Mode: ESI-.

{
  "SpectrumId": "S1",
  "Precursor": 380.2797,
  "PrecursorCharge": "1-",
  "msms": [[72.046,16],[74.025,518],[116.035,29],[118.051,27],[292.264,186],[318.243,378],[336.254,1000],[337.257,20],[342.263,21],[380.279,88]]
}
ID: Likely formula C22H39NO4 ([M-H]-, ion C22H38NO4-). Likely class: Carboxylic acids and derivatives. Confidence 0.99. tR 6.1 min. Energy setting: 30.
Annotated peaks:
- 380.279: C22H38NO4- precursor
- 336.254: C20H34NO3- (loss of C2H4O)
- 318.243: C20H32NO2- (loss of C2H6O2)
- 292.264: C19H34NO- (loss of C3H4O3)
- 74.025: C2H4NO2-

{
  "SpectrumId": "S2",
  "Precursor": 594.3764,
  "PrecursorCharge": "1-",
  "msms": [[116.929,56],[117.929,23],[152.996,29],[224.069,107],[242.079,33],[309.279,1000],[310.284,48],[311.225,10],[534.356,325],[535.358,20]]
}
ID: Lipid: LPC 20:1 (C28H56NO7P, [M+HCOO]-). tR 6.4 min. Energy setting: 30.
Annotated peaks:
- 534.356: C27H53NO7P- (loss of C2H4O2)
- 309.279: C20H37O2-
- 224.069: C7H15NO5P-

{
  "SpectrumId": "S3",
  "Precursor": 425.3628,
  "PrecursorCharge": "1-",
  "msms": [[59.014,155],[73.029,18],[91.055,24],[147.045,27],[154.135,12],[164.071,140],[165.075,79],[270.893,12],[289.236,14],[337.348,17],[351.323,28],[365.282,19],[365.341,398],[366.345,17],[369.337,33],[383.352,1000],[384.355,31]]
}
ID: The ion is C26H49O4-. Likely class: Fatty Acyls. Confidence 1.00. tR 6.4 min. Energy setting: 30.
Annotated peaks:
- 383.352: C24H47O3- (loss of C2H2O)
- 365.341: C24H45O2- (loss of C2H4O2)
- 59.014: C2H3O2-

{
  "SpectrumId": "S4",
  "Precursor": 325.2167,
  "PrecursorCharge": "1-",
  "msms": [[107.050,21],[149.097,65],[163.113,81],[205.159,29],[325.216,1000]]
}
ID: Likely formula C22H30O2 ([M-H]-, ion C22H29O2-). Likely class: Benzene and substituted derivatives. Confidence 1.00. tR 6.4 min. Energy setting: 30.
Annotated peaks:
- 325.216: C22H29O2- precursor
- 205.159: C14H21O-
- 163.113: C11H15O-
- 149.097: C10H13O-
- 107.050: C7H7O-
Structure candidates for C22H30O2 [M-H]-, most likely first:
- 15% Cc1cc(Cc2cc(C)cc(C(C)(C)C)c2O)c(O)c(C(C)C)c1
- 6% 2,4-ditert-butyl-6-[(2-hydroxy-5-methylphenyl)methyl]phenol, Cc1ccc(O)c(Cc2cc(C(C)(C)C)cc(C(C)(C)C)c2O)c1
- 3% 2,6-ditert-butyl-4-[(2-hydroxy-5-methylphenyl)methyl]phenol, Cc1ccc(O)c(Cc2cc(C(C)(C)C)c(O)c(C(C)(C)C)c2)c1
- 76% none of these

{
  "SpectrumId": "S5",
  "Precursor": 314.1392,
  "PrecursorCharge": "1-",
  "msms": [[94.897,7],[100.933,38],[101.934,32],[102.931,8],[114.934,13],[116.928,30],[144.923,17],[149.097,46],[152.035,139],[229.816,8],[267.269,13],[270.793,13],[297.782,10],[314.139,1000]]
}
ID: Likely formula C18H21NO4 ([M-H]-, ion C18H20NO4-). Confidence 0.91. tR 5.9 min. Energy setting: 30.
Annotated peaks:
- 314.139: C18H20NO4- precursor
- 152.035: C7H6NO3-
- 149.097: C10H13O-
Structure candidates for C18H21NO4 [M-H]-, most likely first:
- 12% Cc1cc([N+](=O)[O-])cc(Cc2cc(C(C)(C)C)ccc2O)c1O (in silico)
- 88% none of these

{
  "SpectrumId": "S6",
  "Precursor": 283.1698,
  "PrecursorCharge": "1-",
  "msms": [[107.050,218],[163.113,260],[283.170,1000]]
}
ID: Likely formula C19H24O2 ([M-H]-, ion C19H23O2-). Likely class: Benzene and substituted derivatives. Confidence 0.99. tR 6.0 min. Energy setting: 30.
Annotated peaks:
- 283.170: C19H23O2- precursor
- 163.113: C11H15O-
- 107.050: C7H7O-
Structure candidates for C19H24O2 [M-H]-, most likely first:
- 47% Cc1ccc(O)c(Cc2cc(C)cc(C(C)(C)C)c2O)c1
- 53% none of these

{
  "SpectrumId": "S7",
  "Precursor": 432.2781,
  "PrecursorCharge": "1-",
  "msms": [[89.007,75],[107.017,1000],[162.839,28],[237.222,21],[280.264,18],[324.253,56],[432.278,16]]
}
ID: Likely formula C22H43NO5S ([M-H]-, ion C22H42NO5S-). Confidence 0.97. tR 6.0 min. Energy setting: 30.
Annotated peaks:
- 432.278: C22H42NO5S- precursor
- 324.253: C19H34NO3-
- 107.017: C3H7O2S-
- 89.007: C3H5OS-
Structure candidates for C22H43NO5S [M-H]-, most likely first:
- 49% CCCCCCCCCCCCCCCC(=O)NC(CSCC(O)CO)C(=O)O
- 6% CCCCCCCCCCCCCCCC(=O)NC(CSC(CO)CO)C(=O)O
- 45% none of these

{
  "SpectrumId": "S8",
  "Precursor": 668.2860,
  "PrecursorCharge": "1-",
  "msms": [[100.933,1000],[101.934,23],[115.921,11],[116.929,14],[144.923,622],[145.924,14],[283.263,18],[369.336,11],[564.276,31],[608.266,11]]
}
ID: No confident match or formula. tR 6.3 min. Energy setting: 30.

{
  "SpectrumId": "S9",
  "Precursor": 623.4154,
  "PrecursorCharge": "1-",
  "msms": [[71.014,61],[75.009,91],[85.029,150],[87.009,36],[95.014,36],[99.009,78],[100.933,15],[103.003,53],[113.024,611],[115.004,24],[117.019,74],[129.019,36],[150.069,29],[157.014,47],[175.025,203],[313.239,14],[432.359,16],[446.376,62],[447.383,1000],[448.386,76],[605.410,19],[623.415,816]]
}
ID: The ion is C35H59O9-. Likely class: Prenol lipids. Confidence 0.99. tR 6.5 min. Energy setting: 30.
Annotated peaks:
- 623.415: C35H59O9- precursor
- 447.383: C29H51O3-
- 175.025: C6H7O6-
- 157.014: C6H5O5-
- 117.019: C4H5O4-
- 113.024: C5H5O3-
- 103.003: C3H3O4-
- 99.009: C4H3O3-
- 85.029: C4H5O2-
- 75.009: C2H3O3-
- 71.014: C3H3O2-

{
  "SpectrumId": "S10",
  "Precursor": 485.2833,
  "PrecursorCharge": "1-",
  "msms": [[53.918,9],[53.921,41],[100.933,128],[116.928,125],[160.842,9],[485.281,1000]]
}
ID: No confident match or formula. tR 6.1 min. Energy setting: 30.

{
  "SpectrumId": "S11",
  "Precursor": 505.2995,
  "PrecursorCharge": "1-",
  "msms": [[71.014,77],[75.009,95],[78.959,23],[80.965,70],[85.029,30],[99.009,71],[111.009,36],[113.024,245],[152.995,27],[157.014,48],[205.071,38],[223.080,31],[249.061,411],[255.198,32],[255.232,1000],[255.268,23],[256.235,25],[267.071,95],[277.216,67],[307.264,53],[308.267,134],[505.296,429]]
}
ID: The ion is C25H45O10-. Confidence 0.99. tR 5.9 min. Energy setting: 30.
Annotated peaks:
- 505.296: C25H45O10- precursor
- 307.264: C20H35O2-
- 267.071: C9H15O9-
- 255.232: C16H31O2-
- 249.061: C9H13O8-
- 157.014: C6H5O5-
- 113.024: C5H5O3-
- 99.009: C4H3O3-
- 75.009: C2H3O3-
- 71.014: C3H3O2-

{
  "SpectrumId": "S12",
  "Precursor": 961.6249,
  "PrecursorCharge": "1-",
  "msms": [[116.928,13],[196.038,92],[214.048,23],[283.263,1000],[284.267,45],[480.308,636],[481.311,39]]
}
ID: The ion is C46H95N2O14P2-. Likely class: Glycerophospholipids. Confidence 0.91. tR 6.2 min. Energy setting: 30.
Annotated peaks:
- 480.308: C23H47NO7P-
- 283.263: C18H35O2-
- 196.038: C5H11NO5P-

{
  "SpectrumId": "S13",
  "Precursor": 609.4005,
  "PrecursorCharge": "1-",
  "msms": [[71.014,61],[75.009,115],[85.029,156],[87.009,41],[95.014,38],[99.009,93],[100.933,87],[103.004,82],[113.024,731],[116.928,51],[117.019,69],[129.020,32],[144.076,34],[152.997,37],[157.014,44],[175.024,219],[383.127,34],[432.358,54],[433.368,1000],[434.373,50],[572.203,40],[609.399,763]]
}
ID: The ion is C34H57O9-. Confidence 0.98. tR 6.2 min. Energy setting: 30.
Annotated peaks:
- 609.399: C34H57O9- precursor
- 433.368: C28H49O3-
- 175.024: C6H7O6-
- 157.014: C6H5O5-
- 117.019: C4H5O4-
- 113.024: C5H5O3-
- 103.004: C3H3O4-
- 99.009: C4H3O3-
- 87.009: C3H3O3-
- 85.029: C4H5O2-
- 75.009: C2H3O3-
- 71.014: C3H3O2-

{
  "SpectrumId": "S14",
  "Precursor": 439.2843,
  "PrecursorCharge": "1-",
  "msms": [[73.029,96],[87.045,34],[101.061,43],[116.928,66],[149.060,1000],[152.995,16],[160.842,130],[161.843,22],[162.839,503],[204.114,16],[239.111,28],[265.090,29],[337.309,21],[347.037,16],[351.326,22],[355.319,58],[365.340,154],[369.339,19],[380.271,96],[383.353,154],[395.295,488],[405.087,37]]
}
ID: Likely formula C28H40O4 ([M-H]-, ion C28H39O4-). Confidence 0.96. tR 6.4 min. Energy setting: 30.
Annotated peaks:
- 395.295: C27H39O2- (loss of CO2)
- 149.060: C9H9O2-
- 101.061: C5H9O2-
- 73.029: C3H5O2-
Structure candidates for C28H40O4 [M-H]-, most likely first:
- 12% 13'-carboxy-gamma-tocotrienol, CC(=CCCC(C)=CCCC1(C)CCc2cc(O)c(C)c(C)c2O1)CCC=C(C)C(=O)O
- 9% CC(=CCCC(C)=CCCC1(C)CCc2c(C)c(O)cc(C)c2O1)CCC=C(C)C(=O)O
- 79% none of these

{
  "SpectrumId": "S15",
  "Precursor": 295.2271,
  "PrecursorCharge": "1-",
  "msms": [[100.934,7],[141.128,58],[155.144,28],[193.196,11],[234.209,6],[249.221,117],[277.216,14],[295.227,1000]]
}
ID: The ion is C18H31O3-. Likely class: Fatty Acyls. Confidence 0.99. tR 6.2 min. Energy setting: 30.
Annotated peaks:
- 295.227: C18H31O3- precursor
- 277.216: C18H29O2- (loss of H2O)
- 249.221: C17H29O- (loss of CH2O2)
- 193.196: C14H25-
- 155.144: C10H19O-
- 141.128: C9H17O-

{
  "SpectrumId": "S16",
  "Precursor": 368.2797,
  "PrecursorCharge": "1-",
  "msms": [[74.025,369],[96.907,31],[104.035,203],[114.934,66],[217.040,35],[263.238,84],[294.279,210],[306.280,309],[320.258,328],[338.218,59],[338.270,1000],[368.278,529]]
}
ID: Likely formula C21H39NO4 ([M-H]-, ion C21H38NO4-). Likely class: Carboxylic acids and derivatives. Confidence 1.00. tR 6.3 min. Energy setting: 30.
Annotated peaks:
- 368.278: C21H38NO4- precursor
- 338.270: C20H36NO3- (loss of CH2O)
- 320.258: C20H34NO2- (loss of CH4O2)
- 306.280: C20H36NO- (loss of CH2O3)
- 294.279: C19H36NO- (loss of C2H2O3)
- 263.238: C18H31O-
- 104.035: C3H6NO3-
- 74.025: C2H4NO2-

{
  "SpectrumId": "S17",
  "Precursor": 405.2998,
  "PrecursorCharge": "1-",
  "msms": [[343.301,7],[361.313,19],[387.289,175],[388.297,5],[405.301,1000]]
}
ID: Likely formula C25H42O4 ([M-H]-, ion C25H41O4-). Confidence 0.99. tR 6.3 min. Energy setting: 30.
Annotated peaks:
- 405.301: C25H41O4- precursor
- 387.289: C25H39O3- (loss of H2O)

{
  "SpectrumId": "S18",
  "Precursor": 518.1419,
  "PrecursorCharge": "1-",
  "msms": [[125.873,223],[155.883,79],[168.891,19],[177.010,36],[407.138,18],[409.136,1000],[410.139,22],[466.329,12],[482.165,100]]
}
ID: No annotation. tR 6.0 min. Energy setting: 30.

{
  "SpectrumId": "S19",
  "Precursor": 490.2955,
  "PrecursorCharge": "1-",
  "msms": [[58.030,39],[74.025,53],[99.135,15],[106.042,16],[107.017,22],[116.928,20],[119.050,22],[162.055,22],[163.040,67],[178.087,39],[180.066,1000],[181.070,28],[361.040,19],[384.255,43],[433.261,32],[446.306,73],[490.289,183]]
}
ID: Likely formula C31H41NO4 ([M-H]-, ion C31H40NO4-). Likely class: Carboxylic acids and derivatives. Confidence 0.99. tR 6.0 min. Energy setting: 30.
Annotated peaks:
- 446.306: C30H40NO2- (loss of CO2)
- 180.066: C9H10NO3-
- 163.040: C9H7O3-
- 74.025: C2H4NO2-

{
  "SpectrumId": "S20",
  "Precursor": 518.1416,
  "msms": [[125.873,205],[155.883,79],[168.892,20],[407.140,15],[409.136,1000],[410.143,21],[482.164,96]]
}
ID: No annotation. tR 6.0 min. Energy setting: 30.

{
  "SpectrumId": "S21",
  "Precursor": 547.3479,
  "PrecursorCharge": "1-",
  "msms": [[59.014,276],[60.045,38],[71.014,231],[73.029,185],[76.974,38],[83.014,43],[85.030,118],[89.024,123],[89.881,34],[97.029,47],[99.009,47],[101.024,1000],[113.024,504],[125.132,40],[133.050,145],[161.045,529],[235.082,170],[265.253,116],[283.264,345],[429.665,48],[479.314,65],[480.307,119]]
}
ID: The ion is C28H51O10-. Confidence 0.98. tR 6.4 min. Energy setting: 30.
Annotated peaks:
- 480.307: C27H44O7-•
- 283.264: C18H35O2-
- 265.253: C18H33O-
- 235.082: C9H15O7-
- 161.045: C6H9O5-
- 133.050: C5H9O4-
- 113.024: C5H5O3-
- 101.024: C4H5O3-
- 99.009: C4H3O3-
- 97.029: C5H5O2-
- 89.024: C3H5O3-
- 85.030: C4H5O2-
- 83.014: C4H3O2-
- 73.029: C3H5O2-
- 71.014: C3H3O2-
- 59.014: C2H3O2-

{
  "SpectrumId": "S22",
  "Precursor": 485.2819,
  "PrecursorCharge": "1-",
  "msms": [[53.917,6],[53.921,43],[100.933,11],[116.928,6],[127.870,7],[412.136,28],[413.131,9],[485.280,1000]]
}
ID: Not annotated. tR 6.0 min. Energy setting: 30.

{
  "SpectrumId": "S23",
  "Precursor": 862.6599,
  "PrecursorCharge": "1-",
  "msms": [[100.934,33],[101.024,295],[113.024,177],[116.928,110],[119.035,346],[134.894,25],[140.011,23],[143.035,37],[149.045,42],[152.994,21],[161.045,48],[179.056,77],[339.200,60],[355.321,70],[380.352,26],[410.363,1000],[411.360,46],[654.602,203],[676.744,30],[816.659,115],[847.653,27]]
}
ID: Lipid HexCer 40:0;O4 (C46H91NO10, [M+HCOO]-); chains and positions are not fixed. Confidence 0.98. tR 6.4 min. Energy setting: 30.
Annotated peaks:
- 654.602: C40H80NO5-
- 410.363: C25H48NO3-
- 355.321: C22H43O3-
- 179.056: C6H11O6-
- 161.045: C6H9O5-
- 149.045: C5H9O5-
- 119.035: C4H7O4-
- 113.024: C5H5O3-
- 101.024: C4H5O3-

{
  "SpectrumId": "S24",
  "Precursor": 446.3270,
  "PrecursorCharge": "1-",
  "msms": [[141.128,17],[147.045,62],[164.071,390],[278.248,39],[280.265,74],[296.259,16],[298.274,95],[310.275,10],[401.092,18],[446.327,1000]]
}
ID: Likely formula C27H45NO4 ([M-H]-, ion C27H44NO4-). Likely class: Carboxylic acids and derivatives. Confidence 1.00. tR 6.1 min. Energy setting: 30.
Annotated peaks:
- 446.327: C27H44NO4- precursor
- 298.274: C18H36NO2-
- 296.259: C18H34NO2-
- 280.265: C18H34NO-
- 278.248: C18H32NO-
- 164.071: C9H10NO2-
- 147.045: C9H7O2-
- 141.128: C9H17O-
Structure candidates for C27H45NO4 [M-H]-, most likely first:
- 6% CCCCCCCCC(O)CCCCCCCCC(=O)NC(Cc1ccccc1)C(=O)O (in silico)
- 4% CCCCCCC(O)CCCCCCCCCCC(=O)NC(Cc1ccccc1)C(=O)O (in silico)
- 3% CCCCCCCC(O)CCCCCCCCCC(=O)NC(Cc1ccccc1)C(=O)O (in silico)
- 87% none of these

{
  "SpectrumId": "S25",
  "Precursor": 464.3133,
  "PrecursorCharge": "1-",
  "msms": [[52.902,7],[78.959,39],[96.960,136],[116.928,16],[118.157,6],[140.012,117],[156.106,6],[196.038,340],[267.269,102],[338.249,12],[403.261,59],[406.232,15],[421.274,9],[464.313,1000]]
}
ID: The ion is C23H47NO6P-. Confidence 1.00. tR 6.4 min. Energy setting: 30.
Annotated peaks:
- 464.313: C23H47NO6P- precursor
- 403.261: C21H40O5P- (loss of C2H7NO)
- 267.269: C18H35O-
- 196.038: C5H11NO5P-
- 140.012: C2H7NO4P-
- 78.959: O3P-

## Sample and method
Source: Mus musculus
MS platform: Thermo Orbitrap Exploris 120
Strain: C57BL/6J
Material: ileal contents
Time: 8 weeks
Treatment: sodium fluoride (gavage)
Dose: 12 mg/kg
Extract: 80% methanol-water
Project: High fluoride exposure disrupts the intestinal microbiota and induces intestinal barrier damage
